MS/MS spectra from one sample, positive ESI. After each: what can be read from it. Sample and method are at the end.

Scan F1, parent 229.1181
183.1129   1000 = C9H15N2O2+ loss of CH2O2; 116.0709   964 = C5H10NO2+ loss of C5H7NO2; 84.0449   694 = C4H6NO+ loss of C6H11NO3; 118.0865   570 = C5H12NO2+ loss of C5H5NO2; 86.0970   510 = C5H12N+ loss of C5H5NO4
138.0914   127 = C8H12NO+ loss of C2H5NO3; 155.1177   107 = C8H15N2O+ loss of C2H2O3; 229.1177   79 = C10H17N2O4+ precursor; 165.0908   63; 165.0545   53
What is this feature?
C10H16N2O4, [M+H]+: Pyroglutamylvaline or an isomer (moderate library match). CC(C)C(NC(=O)C1CCC(=O)N1)C(=O)O. Belongs to Organic acids and derivatives > Carboxylic acids and derivatives. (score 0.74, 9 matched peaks). Elutes at 2.5 min.

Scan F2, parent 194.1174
194.1178   1000 = C11H16NO2+ precursor; 176.1068   280 = C11H14NO+ loss of H2O; 148.1120   158 = C10H14N+ loss of CH2O2; 80.0500   95 = C5H6N+ loss of C6H10O2; 149.0597   89 = C9H9O2+ loss of C2H7N
176.0702   89; 121.0649   60 = C8H9O+ loss of C3H7NO; 148.0754   49 = C9H10NO+ loss of C2H6O; 135.0439   43 = C8H7O2+ loss of C3H9N; 91.0547   41 = C7H7+ loss of C4H9NO2
Best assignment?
Ion formula C11H16NO2+; adduct and structure open. Elutes at 2.2 min.

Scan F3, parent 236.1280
236.1282   1000 = C13H18NO3+ precursor; 218.1170   126 = C13H16NO2+ loss of H2O; 91.0547   85 = C7H7+ loss of C6H11NO3; 218.0799   64; 190.1224   52 = C12H16NO+ loss of CH2O2
190.0860   51 = C11H12NO2+ loss of C2H6O; 86.0606   34 = C4H8NO+ loss of C9H10O2; 208.0969   33 = C11H14NO3+ loss of C2H4; 101.0601   23 = C5H9O2+ loss of C8H9NO; 176.1069   23 = C11H14NO+ loss of C2H4O2
What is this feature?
Ion formula C13H18NO3+; adduct and structure open. Elutes at 1.7 min.

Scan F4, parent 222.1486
222.1485   1000 = C13H20NO2+ precursor; 91.0547   809 = C7H7+ loss of C6H13NO2; 204.1022   224; 130.0862   168 = C6H12NO2+ loss of C7H8; 176.1067   162 = C11H14NO+ loss of C2H6O
204.0870   110; 158.0601   103; 130.0653   82; 87.0445   68 = C4H7O2+ loss of C9H13N; 204.0651   55
What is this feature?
Ion formula C13H20NO2+; adduct and structure open. Elutes at 2.2 min.

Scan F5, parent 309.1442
309.1462   1000 = C15H21N2O5+ precursor; 291.1344   323 = C15H19N2O4+ loss of H2O; 291.0975   169; 279.1454   92; 273.1229   79 = C15H17N2O3+ loss of 2 H2O
263.1395   65 = C14H19N2O3+ loss of CH2O2; 292.1197   60; 247.1454   49 = C14H19N2O2+ loss of CH2O3; 263.1019   45; 245.1303   44
What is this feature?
Ion formula C15H21N2O5+; adduct and structure open. Elutes at 2.1 min.

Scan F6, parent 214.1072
168.1018   1000 = C9H14NO2+ loss of CH2O2; 214.1076   881 = C10H16NO4+ precursor; 122.0966   535 = C8H12N+ loss of C2H4O4; 196.0963   385 = C10H14NO3+ loss of H2O; 150.0912   289 = C9H12NO+ loss of CH2O2 + H2O
154.0862   252 = C8H12NO2+ loss of C2H4O2; 141.0005   178; 196.1324   172; 196.0604   171; 80.0500   167 = C5H6N+ loss of C5H10O4
What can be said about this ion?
Tentative: kainic acid (C10H15NO4, [M+H]+), C=C(C)C1CNC(C(=O)O)C1CC(=O)O, or a close isomer. Compound class: Carboxylic acids and derivatives. Elutes at 1.6 min.

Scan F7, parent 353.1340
353.1339   1000 = C16H21N2O7+ precursor; 335.1235   610 = C16H19N2O6+ loss of H2O; 321.1082   397 = C15H17N2O6+ loss of CH4O; 317.1126   178; 303.0978   160 = C15H15N2O5+ loss of CH6O2
307.1287   154 = C15H19N2O5+ loss of CH2O2; 289.1165   135 = C12H19NO7+•; 259.1079   121 = C14H15N2O3+ loss of C2H6O4; 335.1608   112; 336.1079   92 = C16H18NO7+ loss of NH3
Which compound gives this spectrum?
Ion formula C16H21N2O7+; adduct and structure open. Elutes at 2.1 min.

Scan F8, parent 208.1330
208.1333   1000 = C12H18NO2+ precursor; 131.0492   281 = C9H7O+ loss of C3H11NO; 91.0547   261 = C7H7+ loss of C5H11NO2; 103.0546   139 = C8H7+ loss of C4H11NO2; 107.0495   98 = C7H7O+ loss of C5H11NO
149.0597   77 = C9H9O2+ loss of C3H9N; 190.0859   69; 116.0709   42 = C5H10NO2+ loss of C7H8; 162.0911   28 = C10H12NO+ loss of C2H6O; 190.1223   22 = C12H16NO+ loss of H2O
Annotation?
Ion formula C12H18NO2+; adduct and structure open. Elutes at 2.0 min.

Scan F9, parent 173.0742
173.0743   1000 = C7H13N2OS+ precursor; 145.0430   699 = C5H9N2OS+ loss of C2H4; 117.0119   222 = C3H5N2OS+ loss of C4H8; 127.0867   72 = C6H11N2O+ loss of CH2S; 84.0813   53 = C5H10N+ loss of C2H3NOS
128.1433   38; 127.0757   28
Annotation?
Ion C7H13N2OS+, likely [M+H]+ of C7H12N2OS; structure open. Elutes at 2.0 min.

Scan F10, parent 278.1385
278.1393   1000 = C15H20NO4+ precursor; 101.0601   66 = C5H9O2+ loss of C10H11NO2; 260.1281   51 = C15H18NO3+ loss of H2O; 260.0928   42; 243.0872   31
225.0760   29; 232.0967   28 = C13H14NO3+ loss of C2H6O; 197.0809   26 = C10H13O4+ loss of C5H7N; 232.1328   24 = C14H18NO2+ loss of CH2O2; 95.0498   20 = C6H7O+ loss of C9H13NO3
Annotation?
Ion formula C15H20NO4+; adduct and structure open. Elutes at 2.1 min.

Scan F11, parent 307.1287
307.1292   1000 = C15H19N2O5+ precursor; 289.1183   275 = C15H17N2O4+ loss of H2O; 261.1233   242 = C14H17N2O3+ loss of CH2O2; 84.0814   188 = C5H10N+; 243.1705   154
215.1383   126; 289.1544   94; 263.1393   71 = C14H19N2O3+ loss of CO2; 245.1294   69 = C14H17N2O2+ loss of CH2O3; 289.0799   54
What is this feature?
Ion formula C15H19N2O5+; adduct and structure open. Elutes at 2.3 min.

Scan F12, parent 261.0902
172.0427   1000 = C7H10NO2S+ loss of C3H7NO2; 261.0906   174 = C10H17N2O4S+ precursor; 101.0424   160 = C5H9S+ loss of C5H8N2O4; 244.0635   59 = C10H14NO4S+ loss of NH3; 167.0815   53 = C8H11N2O2+ loss of C2H6O2S
215.0857   52 = C9H15N2O2S+ loss of CH2O2; 125.0711   49 = C6H9N2O+ loss of C4H8O3S
What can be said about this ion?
Ion C10H17N2O4S+, likely [M+H]+ of C10H16N2O4S; structure open. Likely class: Carboxylic acids and derivatives. Elutes at 1.4 min.

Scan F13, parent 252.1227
252.1237   1000 = C13H18NO4+ precursor; 234.1120   939 = C13H16NO3+ loss of H2O; 206.1174   720 = C12H16NO2+ loss of CH2O2; 234.0759   140; 133.0888   132 = C9H11N+•
206.0804   111; 216.1017   111 = C13H14NO2+ loss of 2 H2O; 188.1063   105 = C12H14NO+ loss of CH2O2 + H2O; 91.0547   92 = C7H7+ loss of C6H11NO4; 234.1504   74
Best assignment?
Ion C13H18NO4+, likely [M+H]+ of C13H17NO4; structure open. Elutes at 2.4 min.

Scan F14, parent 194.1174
194.1173   1000 = C11H16NO2+ precursor; 91.0547   335 = C7H7+ loss of C4H9NO2; 148.1120   247 = C10H14N+ loss of CH2O2; 149.0597   229 = C9H9O2+ loss of C2H7N; 176.1066   132 = C11H14NO+ loss of H2O
135.0443   78 = C8H7O2+ loss of C3H9N; 107.0495   75 = C7H7O+ loss of C4H9NO; 176.0702   74; 166.0858   54 = C9H12NO2+ loss of C2H4; 102.0555   45 = C4H8NO2+ loss of C7H8
Best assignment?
Ion formula C11H16NO2+; adduct and structure open. Elutes at 1.6 min.

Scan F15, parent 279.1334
279.1351   1000 = C14H19N2O4+ precursor; 261.1237   173 = C14H17N2O3+ loss of H2O; 215.1392   81; 261.0849   65; 233.1311   61
116.0708   56 = C5H10NO2+ loss of C9H9NO2; 149.0231   56 = C8H5O3+ loss of C6H14N2O; 262.1073   43 = C14H16NO4+ loss of NH3; 136.0758   35 = C8H10NO+ loss of C6H9NO3; 158.0601   33 = C10H8NO+ loss of C4H11NO3
What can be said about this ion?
Ion formula C14H19N2O4+; adduct and structure open. Elutes at 1.5 min.

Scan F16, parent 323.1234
323.1239   1000 = C15H19N2O6+ precursor; 305.1132   463 = C15H17N2O5+ loss of H2O; 277.1183   138 = C14H17N2O4+ loss of CH2O2; 305.1491   124; 306.0990   85
287.1010   81; 261.1237   77 = C14H17N2O3+ loss of CH2O3; 259.1064   75 = C11H17NO6+•; 305.0760   66; 263.1022   60 = C13H15N2O4+ loss of C2H4O2
Annotation?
Ion formula C15H19N2O6+; adduct and structure open. Elutes at 1.6 min.

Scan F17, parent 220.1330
220.1330   1000 = C13H18NO2+ precursor; 91.0547   99 = C7H7+ loss of C6H11NO2; 139.0754   42 = C8H11O2+ loss of C5H7N; 185.0809   36; 202.1226   26 = C13H16NO+ loss of H2O
167.0698   25; 174.1274   25 = C12H16N+ loss of CH2O2; 136.0617   18; 125.0600   18 = C7H9O2+ loss of C6H9N; 202.0858   18
Identity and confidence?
Ion C13H18NO2+, likely [M+H]+ of C13H17NO2; structure open. Elutes at 2.2 min.
Candidates for C13H17NO2 [M+H]+, with the chance of each: Encyprate, CCOC(=O)N(Cc1ccccc1)C1CC1: 0.24; 1-benzylpiperidine-4-carboxylic acid, O=C(O)C1CCN(Cc2ccccc2)CC1: 0.05; none of these: 0.71

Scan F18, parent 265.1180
265.1198   1000 = C13H17N2O4+ precursor; 247.1085   319 = C13H15N2O3+ loss of H2O; 247.1446   115; 229.0975   99 = C13H13N2O2+ loss of 2 H2O; 219.1135   83 = C12H15N2O2+ loss of CH2O2
221.1281   47 = C12H17N2O2+ loss of CO2; 179.0814   41 = C9H11N2O2+ loss of C4H6O2; 237.1231   41 = C12H17N2O3+ loss of CO; 248.0917   40 = C13H14NO4+ loss of NH3; 203.1176   37 = C12H15N2O+ loss of CH2O3
Annotation?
Ion formula C13H17N2O4+; adduct and structure open. Elutes at 2.0 min.

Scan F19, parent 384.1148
252.0726   1000 = C9H10N5O4+ (piece *n1cnc2c(NC(CC(=O)O)C(=O)O)ncnc21); 384.1154   139 = C14H18N5O8+ precursor; 162.0774   110 = C7H8N5+; 234.0620   96; 136.0618   65 = C5H6N5+ protonated adenine
206.0670   53; 192.0515   52; 188.0565   45
Which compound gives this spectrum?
[M+H]+ of S-N6-succinyladenosine (C14H17N5O8); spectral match. O=C(O)CC(Nc1ncnc2c1ncn2C1OC(CO)C(O)C1O)C(=O)O. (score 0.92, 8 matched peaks). Elutes at 2.0 min.

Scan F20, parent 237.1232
237.1245   1000 = C12H17N2O3+ precursor; 219.1126   217 = C12H15N2O2+ loss of H2O; 120.0810   160 = C8H10N+ loss of C4H7NO3; 146.0601   103 = C9H8NO+ loss of C3H9NO2; 164.0704   85 = C9H10NO2+ loss of C3H7NO
219.0785   65; 177.1027   52 = C10H13N2O+ loss of C2H4O2; 191.1186   52 = C11H15N2O+ loss of CH2O2; 99.0444   45 = C5H7O2+ loss of C7H10N2O; 220.0956   45
Identity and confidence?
Ion C12H17N2O3+, likely [M+H]+ of C12H16N2O3; structure open. Elutes at 1.8 min.

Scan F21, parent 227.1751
227.1752   1000 = C12H23N2O2+ precursor; 96.0812   219 = C6H10N+ loss of C6H13NO2; 209.1647   218 = C12H21N2O+ loss of H2O; 114.0916   141 = C6H12NO+ loss of C6H11NO; 113.1076   37 = C6H13N2+ loss of C6H10O2
209.1284   34; 79.0548   25 = C6H7+ loss of C6H16N2O2; 163.0752   25; 181.0855   18; 166.0498   17
Identity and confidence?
Ion formula C12H23N2O2+; adduct and structure open. Elutes at 2.4 min.

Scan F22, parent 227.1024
116.0709   1000 = C5H10NO2+ loss of C5H5NO2; 84.0450   541 = C4H6NO+ loss of C6H9NO3; 209.0928   444 = C10H13N2O3+ loss of H2O; 227.1042   415 = C10H15N2O4+ precursor; 181.0975   338 = C9H13N2O2+ loss of CH2O2
163.0750   64; 209.1285   64; 135.0806   58 = C9H11O+ loss of CH4N2O3; 182.0817   54 = C9H12NO3+ loss of CH3NO; 167.0691   51
What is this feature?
Ion C10H15N2O4+, likely [M+H]+ of C10H14N2O4; structure open. Likely class: Carboxylic acids and derivatives. Elutes at 1.7 min.

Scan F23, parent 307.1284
307.1294   1000 = C15H19N2O5+ precursor; 289.1184   200 = C15H17N2O4+ loss of H2O; 261.1234   57 = C14H17N2O3+ loss of CH2O2; 289.0801   50; 271.1081   35 = C15H15N2O3+ loss of 2 H2O
263.1399   35 = C14H19N2O3+ loss of CO2; 289.1541   32; 247.1075   31 = C13H15N2O3+ loss of C2H4O2; 245.1282   31 = C14H17N2O2+ loss of CH2O3; 290.1037   23
What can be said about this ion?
Ion formula C15H19N2O5+; adduct and structure open. Elutes at 1.7 min.

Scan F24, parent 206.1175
206.1173   1000 = C12H16NO2+ precursor; 76.0763   55 = C3H10NO+ loss of C9H6O; 188.1060   42; 171.0654   41; 188.0698   34
160.1116   30 = C11H14N+ loss of CH2O2; 188.1289   30; 178.0846   27; 160.0758   25 = C10H10NO+ loss of C2H6O; 178.0505   24
Which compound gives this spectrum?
Ion formula C12H16NO2+; adduct and structure open. Elutes at 1.6 min.

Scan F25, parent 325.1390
325.1396   1000 = C15H21N2O6+ precursor; 307.1287   461 = C15H19N2O5+ loss of H2O; 289.1179   225 = C15H17N2O4+ loss of 2 H2O; 308.1114   103; 307.0912   91
279.1335   82 = C14H19N2O4+ loss of CH2O2; 261.1252   77; 262.1065   77; 124.0760   54 = C7H10NO+; 290.1009   51
What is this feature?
Ion formula C15H21N2O6+; adduct and structure open. Elutes at 2.1 min.

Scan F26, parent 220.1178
90.0555   1000 = C3H8NO2+ loss of C6H10O3; 202.1072   379 = C9H16NO4+ loss of H2O; 184.0969   279 = C9H14NO3+ loss of 2 H2O; 116.0345   157 = C4H6NO3+ loss of C5H12O2; 124.0758   146 = C7H10NO+ loss of C2H8O4
91.0548   107 = C7H7+ loss of C2H11NO5; 185.0811   98 = C9H13O4+ loss of H2O + NH3; 202.0865   93; 174.0906   90; 103.0759   85 = C5H11O2+ loss of C4H7NO3
Annotation?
Ion formula C9H18NO5+; adduct and structure open. Likely class: Organooxygen compounds. Elutes at 1.8 min.

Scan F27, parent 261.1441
86.0970   1000 = C5H12N+ loss of C6H9NO5; 132.1020   593 = C6H14NO2+ loss of C5H7NO3; 84.0450   343 = C4H6NO+ loss of C7H15NO4; 198.1124   187 = C10H16NO3+ loss of CH5NO2; 130.0500   152 = C5H8NO3+ loss of C6H13NO2
244.1176   143 = C11H18NO5+ loss of NH3; 243.1349   63 = C11H19N2O4+ loss of H2O; 197.1284   62; 243.1087   51; 170.1177   46 = C9H16NO2+ loss of C2H5NO3
Identity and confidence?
Level 2: gamma-Glutamylleucine | C11H20N2O5 | [M+H]+ | CC(C)CC(NC(=O)CCC(N)C(=O)O)C(=O)O Regioisomers cannot be ruled out by MS2. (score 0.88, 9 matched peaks). Elutes at 2.1 min.

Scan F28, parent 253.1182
253.1192   1000 = C12H17N2O4+ precursor; 235.1082   253 = C12H15N2O3+ loss of H2O; 207.1125   151 = C11H15N2O2+ loss of CH2O2; 103.0393   97 = C4H7O3+ loss of C8H10N2O; 89.0601   63 = C4H9O2+ loss of C8H8N2O2
235.1455   60; 217.0991   57; 235.0760   53; 208.0961   52 = C11H14NO3+ loss of CH3NO; 87.0445   45 = C4H7O2+ loss of C8H10N2O2
What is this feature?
Ion C12H17N2O4+, likely [M+H]+ of C12H16N2O4; structure open. Elutes at 1.5 min.
Candidates for C12H16N2O4 [M+H]+, with the chance of each: 3-ethyl-2,5-pyrazinedipropanoic acid, CCc1nc(CCC(=O)O)cnc1CCC(=O)O: 0.10; none of these: 0.90

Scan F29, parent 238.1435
238.1432   1000 = C13H20NO3+ precursor; 91.0547   591 = C7H7+ loss of C6H13NO3; 220.0963   273; 192.1016   177 = C11H14NO2+ loss of C2H6O; 146.0808   114 = C6H12NO3+ loss of C7H8
220.1310   79; 146.0959   56 = C10H12N+ loss of C3H8O3; 130.0864   56 = C6H12NO2+ loss of C7H8O; 176.1070   50 = C11H14NO+ loss of C2H6O2; 220.0616   42
Best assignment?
Ion C13H20NO3+, likely [M+H]+ of C13H19NO3; structure open. Elutes at 1.9 min.

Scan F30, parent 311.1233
311.1241   1000 = C14H19N2O6+ precursor; 293.1134   517 = C14H17N2O5+ loss of H2O; 86.0970   376 = C5H12N+; 293.1533   213; 275.1016   185
265.1183   171 = C13H17N2O4+ loss of CH2O2; 294.0971   141 = C14H16NO6+ loss of NH3; 247.1068   140; 122.0715   120; 248.0902   104
What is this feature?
Ion formula C14H19N2O6+; adduct and structure open. Elutes at 1.4 min.

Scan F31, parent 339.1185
339.1182   1000 = C15H19N2O7+ precursor; 321.1084   953 = C15H17N2O6+ loss of H2O; 275.1023   290 = C14H15N2O4+ loss of CH2O2 + H2O; 321.1456   235; 303.0966   189
293.1136   172 = C14H17N2O5+ loss of CH2O2; 257.0943   123; 259.1085   103 = C14H15N2O3+ loss of CH4O4; 303.1330   93; 247.1074   92 = C13H15N2O3+ loss of C2H4O4
Which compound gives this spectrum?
Ion C15H19N2O7+, likely [M+H]+ of C15H18N2O7; structure open. Elutes at 1.5 min.

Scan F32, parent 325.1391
325.1406   1000 = C15H21N2O6+ precursor; 307.1293   425 = C15H19N2O5+ loss of H2O; 289.1175   199; 307.0920   156; 308.1167   145
279.1341   123 = C14H19N2O4+ loss of CH2O2; 262.1064   86; 279.0948   85; 140.0710   68 = C7H10NO2+ loss of C8H11NO4; 261.1240   68 = C14H17N2O3+ loss of CH2O2 + H2O
What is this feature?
Ion formula C15H21N2O6+; adduct and structure open. Elutes at 1.7 min.

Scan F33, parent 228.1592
228.1588   1000 = C12H22NO3+ precursor; 210.1482   130 = C12H20NO2+ loss of H2O; 182.0814   74; 210.0765   66; 182.1166   63
168.1015   46 = C9H14NO2+ loss of C3H8O; 210.1093   42; 192.1378   41 = C12H18NO+ loss of 2 H2O; 168.0652   33; 94.0656   33 = C6H8N+ loss of C6H14O3
Identity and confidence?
Ion formula C12H22NO3+; adduct and structure open. Elutes at 1.6 min.

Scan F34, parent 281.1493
281.1505   1000 = C14H21N2O4+ precursor; 263.1397   233 = C14H19N2O3+ loss of H2O; 237.0022   177; 263.1030   154; 245.1289   146 = C14H17N2O2+ loss of 2 H2O
136.0618   86; 162.0411   69; 262.9814   68; 235.1079   67 = C12H15N2O3+ loss of C2H6O; 136.0756   56 = C8H10NO+ loss of C6H11NO3
What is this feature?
Ion formula C14H21N2O4+; adduct and structure open. Elutes at 2.2 min.

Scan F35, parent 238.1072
91.0547   1000 = C7H7+ loss of C5H9NO4; 238.1063   684 = C12H16NO4+ precursor; 220.0965   471 = C12H14NO3+ loss of H2O; 192.1016   282 = C11H14NO2+ loss of CH2O2; 146.0806   203 = C6H12NO3+ loss of C6H4O
220.1309   133; 130.0864   91 = C6H12NO2+ loss of C6H4O2; 220.0625   83; 146.0956   79; 176.1068   68 = C11H14NO+ loss of CH2O3
Which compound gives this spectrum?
Ion C12H16NO4+, likely [M+H]+ of C12H15NO4; structure open. Elutes at 1.9 min.

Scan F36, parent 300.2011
89.0602   1000 = C4H9O2+; 133.0860   604 = C6H13O3+ loss of C6H17NO4; 283.1750   440 = C12H27O7+ loss of NH3; 94.0656   233; 138.0914   220
177.1122   156; 99.0445   95 = C5H7O2+; 156.1018   86 = C8H14NO2+ loss of C4H16O5; 282.0986   84; 187.1080   71
Which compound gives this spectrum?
Ion formula C12H30NO7+; adduct and structure open. Likely class: Organooxygen compounds. Elutes at 2.4 min.

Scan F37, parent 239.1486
89.0602   1000 = C4H9O2+ loss of C6H14O4; 133.0860   425 = C6H13O3+ loss of C4H10O3; 91.0546   45 = C7H7+ loss of C3H16O6; 92.0580   43
Which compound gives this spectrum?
Ion formula C10H23O6+; adduct and structure open. Likely class: Organooxygen compounds. Elutes at 2.2 min.

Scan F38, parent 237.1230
237.1236   1000 = C12H17N2O3+ precursor; 99.0445   476 = C5H7O2+ loss of C7H10N2O; 117.0549   454 = C5H9O3+ loss of C7H8N2; 219.1123   327 = C12H15N2O2+ loss of H2O; 103.0394   157 = C4H7O3+ loss of C8H10N2
87.0447   127 = C4H7O2+ loss of C8H10N2O; 191.1189   99 = C11H15N2O+ loss of CH2O2; 219.0769   80; 201.0957   68; 219.1458   51
Best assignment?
Ion formula C12H17N2O3+; adduct and structure open. Elutes at 2.2 min.

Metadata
Source given for the study: environmental samples
MS platform: Q Exactive
Study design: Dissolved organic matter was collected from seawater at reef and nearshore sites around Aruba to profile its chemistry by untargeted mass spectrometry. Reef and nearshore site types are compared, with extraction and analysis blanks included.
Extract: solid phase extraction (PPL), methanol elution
Setting: nearshore
Depth (m): 11
Material: seawater dissolved organic matter
Method: C18 reverse phase, Q Exactive
Dataset: DOM samples from Aruba 2019
